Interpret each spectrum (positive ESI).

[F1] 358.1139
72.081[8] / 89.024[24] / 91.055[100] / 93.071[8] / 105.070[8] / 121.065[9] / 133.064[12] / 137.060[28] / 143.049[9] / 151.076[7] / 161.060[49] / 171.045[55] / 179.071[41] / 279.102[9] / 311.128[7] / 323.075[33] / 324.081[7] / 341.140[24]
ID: Composition C15H20NO9+; not identified further. Confidence 0.95. tR 9.1 min.
Peak formulas, by exact mass: 89.024 = C3H5O3+; 91.055 = C7H7+; 93.071 = C7H9+; 105.070 = C8H9+; 121.065 = C8H9O+; 137.060 = C8H9O2+; 143.049 = C10H7O+; 151.076 = C9H11O2+; 161.060 = C10H9O2+; 171.045 = C11H7O2+; 179.071 = C10H11O3+

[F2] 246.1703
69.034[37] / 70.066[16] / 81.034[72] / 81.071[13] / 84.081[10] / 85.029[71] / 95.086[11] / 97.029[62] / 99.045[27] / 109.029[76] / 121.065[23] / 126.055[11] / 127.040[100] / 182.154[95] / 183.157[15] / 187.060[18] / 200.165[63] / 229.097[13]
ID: Composition C12H24NO4+; not identified further. Confidence 0.97. tR 9.1 min.
Peak formulas, by exact mass: 69.034 = C4H5O+; 70.066 = C4H8N+; 81.034 = C5H5O+; 81.071 = C6H9+; 84.081 = C5H10N+; 85.029 = C4H5O2+; 95.086 = C7H11+; 97.029 = C5H5O2+; 99.045 = C5H7O2+; 109.029 = C6H5O2+; 121.065 = C8H9O+; 126.055 = C6H8NO2+; 127.040 = C6H7O3+; 182.154 = C11H20NO+ (loss of CH2O2 + H2O); 200.165 = C11H22NO2+ (loss of CH2O2)

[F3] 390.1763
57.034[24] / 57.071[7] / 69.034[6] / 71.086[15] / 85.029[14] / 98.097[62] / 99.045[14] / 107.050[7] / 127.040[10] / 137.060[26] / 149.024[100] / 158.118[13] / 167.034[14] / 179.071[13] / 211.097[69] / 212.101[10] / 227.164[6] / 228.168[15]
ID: Composition C17H28NO9+; not identified further. Confidence 0.95. tR 9.0 min.
Peak formulas, by exact mass: 57.034 = C3H5O+; 57.071 = C4H9+; 69.034 = C4H5O+; 71.086 = C5H11+; 85.029 = C4H5O2+; 99.045 = C5H7O2+; 107.050 = C7H7O+; 127.040 = C6H7O3+; 137.060 = C8H9O2+; 149.024 = C8H5O3+; 158.118 = C8H16NO2+; 167.034 = C8H7O4+; 179.071 = C10H11O3+; 211.097 = C11H15O4+

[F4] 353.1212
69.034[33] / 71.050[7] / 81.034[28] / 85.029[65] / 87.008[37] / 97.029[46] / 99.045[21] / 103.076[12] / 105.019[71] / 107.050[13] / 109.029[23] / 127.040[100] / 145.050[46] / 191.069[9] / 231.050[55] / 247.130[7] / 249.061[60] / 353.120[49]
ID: C15H22NaO8+; most likely C15H22O8 as [M+Na]+. No structure assigned. Confidence 0.94. tR 9.1 min.
Peak formulas, by exact mass: 69.034 = C4H5O+; 71.050 = C4H7O+; 81.034 = C5H5O+; 85.029 = C4H5O2+; 87.008 = C3H3O3+; 97.029 = C5H5O2+; 99.045 = C5H7O2+; 103.076 = C5H11O2+; 105.019 = C3H5O4+; 107.050 = C7H7O+; 109.029 = C6H5O2+; 127.040 = C6H7O3+; 145.050 = C6H9O4+; 191.069 = C9H12NaO3+; 231.050 = C9H11O7+; 249.061 = C9H13O8+; 353.120 = C15H22NaO8+ (precursor)

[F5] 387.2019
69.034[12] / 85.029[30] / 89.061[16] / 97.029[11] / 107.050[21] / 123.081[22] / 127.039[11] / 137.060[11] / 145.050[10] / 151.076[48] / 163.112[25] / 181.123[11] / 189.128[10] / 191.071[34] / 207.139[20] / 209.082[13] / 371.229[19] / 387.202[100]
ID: C19H31O8+; most likely C19H30O8 as [M+H]+. No structure assigned. Confidence 0.95. tR 9.1 min.
Peak formulas, by exact mass: 69.034 = C4H5O+; 85.029 = C4H5O2+; 89.061 = C4H9O2+; 97.029 = C5H5O2+; 107.050 = C7H7O+; 123.081 = C8H11O+; 127.039 = C6H7O3+; 137.060 = C8H9O2+; 145.050 = C6H9O4+; 151.076 = C9H11O2+; 163.112 = C11H15O+; 181.123 = C11H17O2+; 189.128 = C13H17O+; 191.071 = C11H11O3+; 207.139 = C13H19O2+; 209.082 = C11H13O4+; 387.202 = C19H31O8+ (precursor)

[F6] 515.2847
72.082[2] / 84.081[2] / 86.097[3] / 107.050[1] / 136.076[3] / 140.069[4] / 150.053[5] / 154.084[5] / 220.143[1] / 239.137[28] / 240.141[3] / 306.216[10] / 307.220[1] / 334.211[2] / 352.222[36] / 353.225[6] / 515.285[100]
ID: C25H40N4NaO6+; most likely C25H40N4O6 as [M+Na]+. No structure assigned. Class: Polypeptides. Confidence 0.99. tR 9.0 min.
Peak formulas, by exact mass: 72.082 = C4H10N+; 84.081 = C5H10N+; 86.097 = C5H12N+; 136.076 = C8H10NO+; 140.069 = C5H11NNaO2+; 150.053 = C6H9NNaO2+; 154.084 = C6H13NNaO2+; 239.137 = C10H20N2NaO3+; 306.216 = C15H29N3NaO2+; 334.211 = C16H29N3NaO3+; 352.222 = C16H31N3NaO4+; 515.285 = C25H40N4NaO6+ (precursor)

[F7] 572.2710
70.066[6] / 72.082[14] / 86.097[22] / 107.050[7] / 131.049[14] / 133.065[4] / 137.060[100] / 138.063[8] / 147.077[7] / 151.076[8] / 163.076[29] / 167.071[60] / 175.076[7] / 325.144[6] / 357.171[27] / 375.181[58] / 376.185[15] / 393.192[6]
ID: Composition C27H42NO12+; not identified further. Class: Lignan glycosides. Confidence 1.00. tR 8.9 min.
Peak formulas, by exact mass: 107.050 = C7H7O+; 131.049 = C9H7O+; 137.060 = C8H9O2+; 151.076 = C9H11O2+; 163.076 = C10H11O2+; 167.071 = C9H11O3+; 175.076 = C11H11O2+; 375.181 = C21H27O6+

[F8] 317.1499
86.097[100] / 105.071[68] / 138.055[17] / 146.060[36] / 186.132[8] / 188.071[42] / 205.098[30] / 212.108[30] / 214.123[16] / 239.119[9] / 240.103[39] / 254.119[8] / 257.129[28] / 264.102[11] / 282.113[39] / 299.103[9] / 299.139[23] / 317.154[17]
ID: Composition C17H21N2O4+; not identified further. Confidence 0.95. tR 9.0 min.
Peak formulas, by exact mass: 86.097 = C5H12N+; 105.071 = C8H9+; 138.055 = C7H8NO2+; 146.060 = C9H8NO+; 188.071 = C11H10NO2+; 205.098 = C11H13N2O2+; 212.108 = C14H14NO+; 214.123 = C14H16NO+; 239.119 = C15H15N2O+ (loss of C2H6O3); 240.103 = C15H14NO2+ (loss of C2H7NO2); 254.119 = C16H16NO2+ (loss of CH5NO2); 257.129 = C15H17N2O2+ (loss of C2H4O2); 264.102 = C17H14NO2+ (loss of 2 H2O + NH3); 282.113 = C17H16NO3+ (loss of H2O + NH3); 317.154 = C17H21N2O4+ (precursor)

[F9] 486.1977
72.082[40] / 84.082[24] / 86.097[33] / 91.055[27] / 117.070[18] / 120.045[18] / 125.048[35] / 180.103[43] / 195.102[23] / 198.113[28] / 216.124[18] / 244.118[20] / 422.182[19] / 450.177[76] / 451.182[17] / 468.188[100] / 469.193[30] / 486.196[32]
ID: C22H32NO11+; most likely C22H31NO11 as [M+H]+. No structure assigned. Confidence 0.93. tR 9.0 min.
Peak formulas, by exact mass: 72.082 = C4H10N+; 84.082 = C5H10N+; 86.097 = C5H12N+; 91.055 = C7H7+; 117.070 = C9H9+; 120.045 = C7H6NO+; 125.048 = C6H7NO2+•; 180.103 = C10H14NO2+; 195.102 = C11H15O3+; 198.113 = C10H16NO3+; 216.124 = C10H18NO4+; 244.118 = C11H18NO5+; 422.182 = C21H28NO8+ (loss of CH2O2 + H2O); 450.177 = C22H28NO9+ (loss of 2 H2O); 468.188 = C22H30NO10+ (loss of H2O); 486.196 = C22H32NO11+ (precursor)

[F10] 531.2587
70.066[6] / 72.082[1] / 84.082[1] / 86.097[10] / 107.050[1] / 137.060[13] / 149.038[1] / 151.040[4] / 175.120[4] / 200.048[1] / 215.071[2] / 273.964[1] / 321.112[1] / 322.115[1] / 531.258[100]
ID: C25H40KN4O6+; most likely C25H40N4O6 as [M+K]+. No structure assigned. Class: Polypeptides. This ion alone may not settle the call. Confidence 0.90. tR 9.0 min.
Peak formulas, by exact mass: 70.066 = C4H8N+; 72.082 = C4H10N+; 84.082 = C5H10N+; 86.097 = C5H12N+; 107.050 = C7H7O+; 137.060 = C8H9O2+; 149.038 = C7H10KO+; 175.120 = C6H15N4O2+; 200.048 = C10H11KNO+; 321.112 = C15H22KO5+; 531.258 = C25H40KN4O6+ (precursor)

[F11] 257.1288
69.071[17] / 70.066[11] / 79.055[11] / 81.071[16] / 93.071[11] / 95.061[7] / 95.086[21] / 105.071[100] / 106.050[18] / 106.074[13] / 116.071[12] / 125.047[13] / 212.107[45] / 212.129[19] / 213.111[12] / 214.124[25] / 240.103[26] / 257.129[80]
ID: Composition C15H17N2O2+; not identified further. Confidence 0.96. tR 9.0 min.
Peak formulas, by exact mass: 69.071 = C5H9+; 70.066 = C4H8N+; 79.055 = C6H7+; 81.071 = C6H9+; 93.071 = C7H9+; 95.061 = C5H7N2+; 95.086 = C7H11+; 105.071 = C8H9+; 116.071 = C5H10NO2+; 125.047 = C6H7NO2+•; 212.107 = C14H14NO+ (loss of CH3NO); 214.124 = C14H16NO+ (loss of HNCO); 240.103 = C15H14NO2+ (loss of NH3); 257.129 = C15H17N2O2+ (precursor)

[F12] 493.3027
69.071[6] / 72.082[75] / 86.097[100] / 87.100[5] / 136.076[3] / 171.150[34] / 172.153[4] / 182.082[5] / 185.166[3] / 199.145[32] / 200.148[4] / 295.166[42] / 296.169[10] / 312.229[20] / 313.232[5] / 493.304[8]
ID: C25H41N4O6+; most likely C25H40N4O6 as [M+H]+. No structure assigned. Class: Polypeptides. Confidence 1.00. tR 9.0 min.
Candidates for C25H40N4O6 [M+H]+, with the chance of each: CCC(C)C(NC(=O)C(NC(=O)C(N)C(C)C)C(C)C)C(=O)NC(Cc1ccc(O)cc1)C(=O)O (in silico), p=0.13; CC(C)CC(NC(=O)C(NC(=O)C(N)C(C)C)C(C)C)C(=O)NC(Cc1ccc(O)cc1)C(=O)O (in silico), p=0.04; other, p=0.83
Peak formulas, by exact mass: 69.071 = C5H9+; 72.082 = C4H10N+; 86.097 = C5H12N+; 171.150 = C9H19N2O+; 182.082 = C9H12NO3+; 199.145 = C10H19N2O2+; 295.166 = C15H23N2O4+; 493.304 = C25H41N4O6+ (precursor)

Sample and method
Organism or sample type: Cyrtopodium glutiniferum
Acquired on: Q Exactive Plus
Preparation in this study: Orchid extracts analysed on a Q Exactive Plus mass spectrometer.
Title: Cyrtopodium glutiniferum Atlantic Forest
